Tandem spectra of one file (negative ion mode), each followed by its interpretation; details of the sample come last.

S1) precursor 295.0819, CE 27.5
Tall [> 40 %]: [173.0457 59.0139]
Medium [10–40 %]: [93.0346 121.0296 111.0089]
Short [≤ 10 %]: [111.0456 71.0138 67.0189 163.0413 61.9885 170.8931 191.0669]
Level 3: related to the [M-H]- ion of 4-O-Cinnamoylquinic acid, O=C(C=Cc1ccccc1)OC1C(O)CC(O)(C(=O)O)CC1O, with -C2H2 (-26.0157 Da). That gives C14H16O7 ([M-H]-). Probably C2H2 fewer; the site is not known. The scaffold is a hypothesis. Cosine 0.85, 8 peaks.
Annotated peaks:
- 173.0457 C7H9O5-
- 121.0296 C7H5O2-
- 111.0456 C6H7O2-
- 111.0089 C5H3O3-
- 93.0346 C6H5O-
- 71.0138 C3H3O2-
- 67.0189 C4H3O-
- 59.0139 C2H3O2-

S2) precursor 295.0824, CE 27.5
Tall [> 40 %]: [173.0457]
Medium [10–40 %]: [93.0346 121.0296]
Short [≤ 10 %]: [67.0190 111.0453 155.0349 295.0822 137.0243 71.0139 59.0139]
Composition C14H15O7-; not identified further. Likely class: Organooxygen compounds. (p = 1.00).
Annotated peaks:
- 295.0822 C14H15O7- precursor
- 173.0457 C7H9O5-
- 155.0349 C7H7O4-
- 137.0243 C7H5O3-
- 121.0296 C7H5O2-
- 111.0453 C6H7O2-
- 93.0346 C6H5O-
- 67.0190 C4H3O-

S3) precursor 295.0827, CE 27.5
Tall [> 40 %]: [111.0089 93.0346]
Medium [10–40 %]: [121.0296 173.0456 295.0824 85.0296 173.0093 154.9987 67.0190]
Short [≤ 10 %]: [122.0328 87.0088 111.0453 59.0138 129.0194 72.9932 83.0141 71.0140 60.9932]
Composition C14H15O7-; not identified further. (p = 0.98).
Annotated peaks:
- 295.0824 C14H15O7- precursor
- 173.0456 C7H9O5-
- 173.0093 C6H5O6-
- 129.0194 C5H5O4-
- 121.0296 C7H5O2-
- 111.0453 C6H7O2-
- 111.0089 C5H3O3-
- 93.0346 C6H5O-
- 87.0088 C3H3O3-
- 85.0296 C4H5O2-
- 72.9932 C2HO3-
- 67.0190 C4H3O-
- 59.0138 C2H3O2-

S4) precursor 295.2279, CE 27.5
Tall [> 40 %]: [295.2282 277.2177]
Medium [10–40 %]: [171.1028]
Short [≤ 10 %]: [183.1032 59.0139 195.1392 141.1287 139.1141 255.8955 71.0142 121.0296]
FA 18:2;O, C18H32O3, [M-H]- (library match). The places of the oxygens and of any double bond are not determined. Belongs to fatty acid. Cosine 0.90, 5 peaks.
Annotated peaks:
- 295.2282 C18H31O3- precursor
- 277.2177 C18H29O2-
- 171.1028 C9H15O3-
- 59.0139 C2H3O2-

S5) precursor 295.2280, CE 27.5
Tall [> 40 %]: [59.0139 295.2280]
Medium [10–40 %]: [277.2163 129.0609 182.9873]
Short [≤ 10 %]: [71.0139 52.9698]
Composition C18H31O3-; not identified further. (p = 0.99).
Annotated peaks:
- 295.2280 C18H31O3- precursor
- 71.0139 C3H3O2-
- 59.0139 C2H3O2-

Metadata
Source given for the study: Prunus persica
MS platform: Q Exactive
Study: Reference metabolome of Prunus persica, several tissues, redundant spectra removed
